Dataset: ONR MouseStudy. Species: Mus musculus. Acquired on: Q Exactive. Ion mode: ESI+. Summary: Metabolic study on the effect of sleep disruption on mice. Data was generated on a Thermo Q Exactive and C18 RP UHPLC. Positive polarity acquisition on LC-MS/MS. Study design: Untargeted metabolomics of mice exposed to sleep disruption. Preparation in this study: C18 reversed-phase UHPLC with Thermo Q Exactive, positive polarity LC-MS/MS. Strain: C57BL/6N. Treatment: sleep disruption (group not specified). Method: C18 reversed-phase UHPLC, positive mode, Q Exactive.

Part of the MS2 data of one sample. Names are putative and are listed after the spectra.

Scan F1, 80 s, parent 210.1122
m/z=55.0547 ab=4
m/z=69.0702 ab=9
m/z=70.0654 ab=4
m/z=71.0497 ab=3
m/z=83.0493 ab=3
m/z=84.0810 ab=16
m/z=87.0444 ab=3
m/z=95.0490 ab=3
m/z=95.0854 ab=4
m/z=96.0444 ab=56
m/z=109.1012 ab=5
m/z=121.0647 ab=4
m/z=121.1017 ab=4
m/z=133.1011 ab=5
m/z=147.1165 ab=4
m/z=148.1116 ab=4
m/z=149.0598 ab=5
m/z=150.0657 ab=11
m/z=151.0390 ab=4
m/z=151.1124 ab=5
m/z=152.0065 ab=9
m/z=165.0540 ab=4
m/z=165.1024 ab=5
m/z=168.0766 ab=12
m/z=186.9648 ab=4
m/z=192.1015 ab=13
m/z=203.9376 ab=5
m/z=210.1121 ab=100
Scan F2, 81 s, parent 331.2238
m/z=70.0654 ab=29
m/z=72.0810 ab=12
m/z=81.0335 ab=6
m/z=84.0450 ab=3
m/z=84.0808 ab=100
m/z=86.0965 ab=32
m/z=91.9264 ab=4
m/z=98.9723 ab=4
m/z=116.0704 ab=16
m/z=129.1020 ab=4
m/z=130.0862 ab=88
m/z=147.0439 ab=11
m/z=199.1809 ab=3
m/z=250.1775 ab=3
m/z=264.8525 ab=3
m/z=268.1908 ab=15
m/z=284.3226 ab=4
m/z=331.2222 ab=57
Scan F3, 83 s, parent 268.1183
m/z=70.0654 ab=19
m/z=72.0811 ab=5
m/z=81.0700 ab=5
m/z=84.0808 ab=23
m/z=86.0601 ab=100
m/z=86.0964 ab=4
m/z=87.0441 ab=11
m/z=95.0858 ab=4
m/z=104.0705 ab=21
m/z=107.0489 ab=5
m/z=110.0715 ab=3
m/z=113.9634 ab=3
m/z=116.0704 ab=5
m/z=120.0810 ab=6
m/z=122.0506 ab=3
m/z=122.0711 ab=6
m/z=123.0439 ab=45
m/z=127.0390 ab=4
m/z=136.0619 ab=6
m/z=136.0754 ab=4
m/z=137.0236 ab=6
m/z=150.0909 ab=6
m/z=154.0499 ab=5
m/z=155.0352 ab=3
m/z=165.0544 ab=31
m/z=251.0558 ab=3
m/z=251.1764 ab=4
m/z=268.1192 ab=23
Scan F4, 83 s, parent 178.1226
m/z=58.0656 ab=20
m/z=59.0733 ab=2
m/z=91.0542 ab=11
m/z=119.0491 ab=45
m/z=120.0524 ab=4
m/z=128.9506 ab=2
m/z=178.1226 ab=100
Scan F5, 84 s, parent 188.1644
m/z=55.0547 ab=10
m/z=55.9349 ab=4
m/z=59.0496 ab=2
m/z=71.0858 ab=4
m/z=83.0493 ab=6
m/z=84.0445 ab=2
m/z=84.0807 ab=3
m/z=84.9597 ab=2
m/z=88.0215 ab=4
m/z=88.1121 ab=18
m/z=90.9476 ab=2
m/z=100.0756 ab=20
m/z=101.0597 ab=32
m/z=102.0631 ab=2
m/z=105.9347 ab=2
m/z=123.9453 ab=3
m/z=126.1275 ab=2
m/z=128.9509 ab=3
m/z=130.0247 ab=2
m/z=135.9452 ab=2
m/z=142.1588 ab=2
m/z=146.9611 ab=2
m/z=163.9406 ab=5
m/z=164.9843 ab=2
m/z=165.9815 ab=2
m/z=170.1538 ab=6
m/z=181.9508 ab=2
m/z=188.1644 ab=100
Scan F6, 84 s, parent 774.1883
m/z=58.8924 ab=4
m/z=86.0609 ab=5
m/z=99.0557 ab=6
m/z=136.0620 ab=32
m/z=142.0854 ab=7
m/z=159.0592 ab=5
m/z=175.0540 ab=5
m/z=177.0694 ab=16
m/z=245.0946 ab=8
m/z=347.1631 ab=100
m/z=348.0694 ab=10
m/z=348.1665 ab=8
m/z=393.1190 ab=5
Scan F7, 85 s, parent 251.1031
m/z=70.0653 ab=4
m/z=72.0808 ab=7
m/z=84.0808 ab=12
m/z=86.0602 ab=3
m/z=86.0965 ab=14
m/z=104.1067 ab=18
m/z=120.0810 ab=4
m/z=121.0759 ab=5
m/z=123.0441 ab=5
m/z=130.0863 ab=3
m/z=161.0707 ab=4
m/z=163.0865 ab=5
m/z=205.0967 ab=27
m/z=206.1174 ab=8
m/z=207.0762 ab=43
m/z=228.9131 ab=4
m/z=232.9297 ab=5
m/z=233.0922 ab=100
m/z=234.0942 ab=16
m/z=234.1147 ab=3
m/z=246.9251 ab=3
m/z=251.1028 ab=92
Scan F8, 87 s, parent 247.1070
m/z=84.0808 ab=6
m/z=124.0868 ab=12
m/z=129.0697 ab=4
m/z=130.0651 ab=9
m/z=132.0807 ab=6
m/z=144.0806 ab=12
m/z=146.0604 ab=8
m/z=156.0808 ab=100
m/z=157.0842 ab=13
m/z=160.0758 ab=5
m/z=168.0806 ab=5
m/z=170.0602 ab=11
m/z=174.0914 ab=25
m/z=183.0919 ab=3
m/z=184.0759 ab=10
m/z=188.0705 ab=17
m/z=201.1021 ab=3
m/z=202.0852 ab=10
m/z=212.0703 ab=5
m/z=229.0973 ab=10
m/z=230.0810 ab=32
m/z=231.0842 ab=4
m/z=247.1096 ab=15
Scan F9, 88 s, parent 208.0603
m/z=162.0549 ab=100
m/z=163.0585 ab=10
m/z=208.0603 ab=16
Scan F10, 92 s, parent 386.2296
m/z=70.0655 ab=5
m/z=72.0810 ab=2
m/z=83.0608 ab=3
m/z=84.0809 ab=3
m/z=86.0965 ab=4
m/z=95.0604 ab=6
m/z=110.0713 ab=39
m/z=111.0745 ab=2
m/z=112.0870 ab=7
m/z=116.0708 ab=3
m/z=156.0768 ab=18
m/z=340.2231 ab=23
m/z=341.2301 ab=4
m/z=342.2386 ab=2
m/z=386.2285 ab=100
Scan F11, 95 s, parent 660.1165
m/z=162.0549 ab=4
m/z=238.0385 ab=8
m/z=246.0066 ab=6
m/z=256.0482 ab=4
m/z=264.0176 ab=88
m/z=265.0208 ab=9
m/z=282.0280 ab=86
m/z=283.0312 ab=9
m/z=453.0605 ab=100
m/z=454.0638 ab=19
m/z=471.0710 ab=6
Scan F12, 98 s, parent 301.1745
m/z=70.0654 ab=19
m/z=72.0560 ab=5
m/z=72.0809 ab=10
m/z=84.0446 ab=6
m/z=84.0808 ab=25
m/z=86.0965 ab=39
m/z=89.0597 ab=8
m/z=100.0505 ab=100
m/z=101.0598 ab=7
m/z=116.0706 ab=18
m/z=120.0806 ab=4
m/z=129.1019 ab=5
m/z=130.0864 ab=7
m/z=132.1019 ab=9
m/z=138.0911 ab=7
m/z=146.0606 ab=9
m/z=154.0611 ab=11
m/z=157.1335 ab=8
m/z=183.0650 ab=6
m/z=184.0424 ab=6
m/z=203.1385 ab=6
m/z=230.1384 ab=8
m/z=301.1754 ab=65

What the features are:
F1 (210.1122): Composition C11H16NO3+; not identified further. (p = 0.99).
Fragment ions: 55.0547 = C4H7+ (loss of C7H9NO3); 69.0702 = C5H9+ (loss of C6H7NO3); 70.0654 = C4H8N+ (loss of C7H8O3); 71.0497 = C4H7O+ (loss of C7H9NO2); 83.0493 = C5H7O+ (loss of C6H9NO2); 84.0810 = C5H10N+ (loss of C6H6O3); 87.0444 = C4H7O2+ (loss of C7H9NO); 95.0490 = C6H7O+ (loss of C5H9NO2); 95.0854 = C7H11+ (loss of C4H5NO3); 96.0444 = C5H6NO+ (loss of C6H10O2); 109.1012 = C8H13+ (loss of C3H3NO3); 121.0647 = C8H9O+ (loss of C3H7NO2); 133.1011 = C10H13+ (loss of CH3NO3); 148.1116 = C10H14N+ (loss of CH2O3); 149.0598 = C9H9O2+ (loss of C2H7NO); 151.0390 = C8H7O3+ (loss of C3H9N); 151.1124 = C10H15O+ (loss of CHNO2); 165.0540 = C9H9O3+ (loss of C2H7N); 192.1015 = C11H14NO2+ (loss of H2O); 210.1121 = C11H16NO3+ (precursor)
F2 (331.2238): C16H31N2O5+; most likely C16H30N2O5 as [M+H]+. No structure assigned. Likely class: Carboxylic acids and derivatives.
Candidates for C16H30N2O5 [M+H]+, with the chance of each: NC(CCCCNC(=O)CCCCCCCCC(=O)O)C(=O)O (in silico) (0.12); NCCCCC(NC(=O)CCCCCCCCC(=O)O)C(=O)O (in silico) (0.07); not listed (0.81)
Fragment ions: 70.0654 = C4H8N+; 72.0810 = C4H10N+; 81.0335 = C5H5O+; 84.0808 = C5H10N+; 86.0965 = C5H12N+; 116.0704 = C5H10NO2+; 129.1020 = C6H13N2O+; 130.0862 = C6H12NO2+; 147.0439 = C9H7O2+ (loss of C7H24N2O3); 268.1908 = C15H26NO3+ (loss of CH5NO2); 331.2222 = C16H31N2O5+ (precursor)
F3 (268.1183): C13H18NO5+; most likely C13H17NO5 as [M+H]+. No structure assigned. Likely class: Carboxylic acids and derivatives. (p = 0.93).
Candidates for C13H17NO5 [M+H]+, with the chance of each: O=C(O)CCCNC(=O)CCc1ccc(O)c(O)c1 (in silico) (0.22); not listed (0.78)
Fragment ions: 70.0654 = C4H8N+ (loss of C9H10O5); 72.0811 = C4H10N+ (loss of C9H8O5); 81.0700 = C6H9+ (loss of C7H9NO5); 84.0808 = C5H10N+ (loss of C8H8O5); 86.0601 = C4H8NO+ (loss of C9H10O4); 87.0441 = C4H7O2+ (loss of C9H11NO3); 95.0858 = C7H11+ (loss of C6H7NO5); 104.0705 = C4H10NO2+ (loss of C9H8O3); 107.0489 = C7H7O+ (loss of C6H11NO4); 116.0704 = C5H10NO2+ (loss of C8H8O3); 120.0810 = C8H10N+ (loss of C5H8O5); 123.0439 = C7H7O2+ (loss of C6H11NO3); 136.0754 = C8H10NO+ (loss of C5H8O4); 137.0236 = C7H5O3+ (loss of C6H13NO2); 150.0909 = C9H12NO+ (loss of C4H6O4); 154.0499 = C7H8NO3+ (loss of C6H10O2); 165.0544 = C9H9O3+ (loss of C4H9NO2); 268.1192 = C13H18NO5+ (precursor)
F4 (178.1226): Composition C11H16NO+; not identified further. Likely class: Benzene and substituted derivatives.
Candidates for C11H16NO [M]+, with the chance of each: (3-formylphenyl)methyl-trimethylazanium, C[N+](C)(C)Cc1cccc(C=O)c1 (0.18); (2-formylphenyl)methyl-trimethylazanium, C[N+](C)(C)Cc1ccccc1C=O (0.18); trimethyl(phenacyl)azanium, C[N+](C)(C)CC(=O)c1ccccc1 (0.16); (4-formylphenyl)methyl-trimethylazanium, C[N+](C)(C)Cc1ccc(C=O)cc1 (0.04); not listed (0.44)
Fragment ions: 58.0656 = C3H8N+ (loss of C8H8O); 91.0542 = C7H7+ (loss of C4H9NO); 119.0491 = C8H7O+ (loss of C3H9N); 178.1226 = C11H16NO+ (precursor)
F5 (188.1644): C10H22NO2+; most likely C10H21NO2 as [M+H]+. No structure assigned.
Fragment ions: 55.0547 = C4H7+ (loss of C6H15NO2); 59.0496 = C3H7O+ (loss of C7H15NO); 71.0858 = C5H11+ (loss of C5H11NO2); 83.0493 = C5H7O+ (loss of C5H15NO); 84.0445 = C4H6NO+ (loss of C6H16O); 84.0807 = C5H10N+ (loss of C5H12O2); 88.1121 = C5H14N+ (loss of C5H8O2); 100.0756 = C5H10NO+ (loss of C5H12O); 101.0597 = C5H9O2+ (loss of C5H13N); 126.1275 = C8H16N+ (loss of C2H6O2); 142.1588 = C9H20N+ (loss of CH2O2); 170.1538 = C10H20NO+ (loss of H2O); 188.1644 = C10H22NO2+ (precursor)
F6 (774.1883): No confident match or formula.
F7 (251.1031): Composition C12H15N2O4+; not identified further. (p = 0.96).
Fragment ions: 72.0808 = C4H10N+ (loss of C8H5NO4); 84.0808 = C5H10N+ (loss of C7H5NO4); 121.0759 = C7H9N2+ (loss of C5H6O4); 123.0441 = C7H7O2+ (loss of C5H8N2O2); 161.0707 = C9H9N2O+ (loss of C3H6O3); 163.0865 = C9H11N2O+ (loss of C3H4O3); 205.0967 = C11H13N2O2+ (loss of CH2O2); 207.0762 = C10H11N2O3+ (loss of C2H4O); 233.0922 = C12H13N2O3+ (loss of H2O); 251.1028 = C12H15N2O4+ (precursor)
F8 (247.1070): C13H15N2O3+; most likely C13H14N2O3 as [M+H]+. No structure assigned.
Candidates for C13H14N2O3 [M+H]+, with the chance of each: O=C(O)C1Cc2c([nH]c3ccccc23)C(CO)N1 (0.43); 2-amino-5-(1H-indol-3-yl)-4-oxopentanoic acid, NC(CC(=O)Cc1c[nH]c2ccccc12)C(=O)O (0.04); not listed (0.53)
Fragment ions: 84.0808 = C5H10N+ (loss of C8H5NO3); 130.0651 = C9H8N+ (loss of C4H7NO3); 132.0807 = C9H10N+ (loss of C4H5NO3); 144.0806 = C10H10N+ (loss of C3H5NO3); 146.0604 = C9H8NO+ (loss of C4H7NO2); 156.0808 = C11H10N+ (loss of C2H5NO3); 160.0758 = C10H10NO+ (loss of C3H5NO2); 168.0806 = C12H10N+ (loss of CH5NO3); 170.0602 = C11H8NO+ (loss of C2H7NO2); 174.0914 = C11H12NO+ (loss of C2H3NO2); 184.0759 = C12H10NO+ (loss of CH5NO2); 188.0705 = C11H10NO2+ (loss of C2H5NO); 202.0852 = C12H12NO2+ (loss of CH3NO); 212.0703 = C13H10NO2+ (loss of H2O + NH3); 229.0973 = C13H13N2O2+ (loss of H2O); 230.0810 = C13H12NO3+ (loss of NH3); 247.1096 = C13H15N2O3+ (precursor)
F9 (208.0603): Composition C10H10NO4+; not identified further. (p = 0.99).
Fragment ions: 162.0549 = C9H8NO2+ (loss of CH2O2); 208.0603 = C10H10NO4+ (precursor)
F10 (386.2296): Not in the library, but it fragments like a known compound (CCCCCC(C)NC(Cc1cnc[nH]1)C(=O)O) offset by +132.0423 = +C5H8O4. Formula C18H31N3O6, [M+H]+. The formula is firmer than the structure.
Fragment ions: 83.0608 = C4H7N2+; 95.0604 = C5H7N2+; 110.0713 = C5H8N3+; 112.0870 = C5H10N3+; 156.0768 = C6H10N3O2+; 340.2231 = C17H30N3O4+ (loss of CH2O2); 342.2386 = C17H32N3O4+ (loss of CO2); 386.2285 = C18H32N3O6+ (precursor)
F11 (660.1165): Not annotated.
F12 (301.1745): C14H25N2O5+; most likely C14H24N2O5 as [M+H]+. No structure assigned. Likely class: Carboxylic acids and derivatives. (p = 0.93).
Fragment ions: 70.0654 = C4H8N+; 72.0809 = C4H10N+; 84.0446 = C4H6NO+; 84.0808 = C5H10N+; 86.0965 = C5H12N+; 89.0597 = C4H9O2+; 101.0598 = C5H9O2+; 116.0706 = C5H10NO2+ (loss of C9H15NO3); 120.0806 = C8H10N+ (loss of C6H15NO5); 129.1019 = C6H13N2O+ (loss of C8H12O4); 130.0864 = C6H12NO2+ (loss of C8H13NO3); 132.1019 = C6H14NO2+ (loss of C8H11NO3); 138.0911 = C8H12NO+ (loss of C6H13NO4); 146.0606 = C9H8NO+ (loss of C5H17NO4); 157.1335 = C8H17N2O+ (loss of C6H8O4); 183.0650 = C9H11O4+ (loss of C5H14N2O); 203.1385 = C9H19N2O3+ (loss of C5H6O2); 230.1384 = C11H20NO4+ (loss of C3H5NO); 301.1754 = C14H25N2O5+ (precursor)
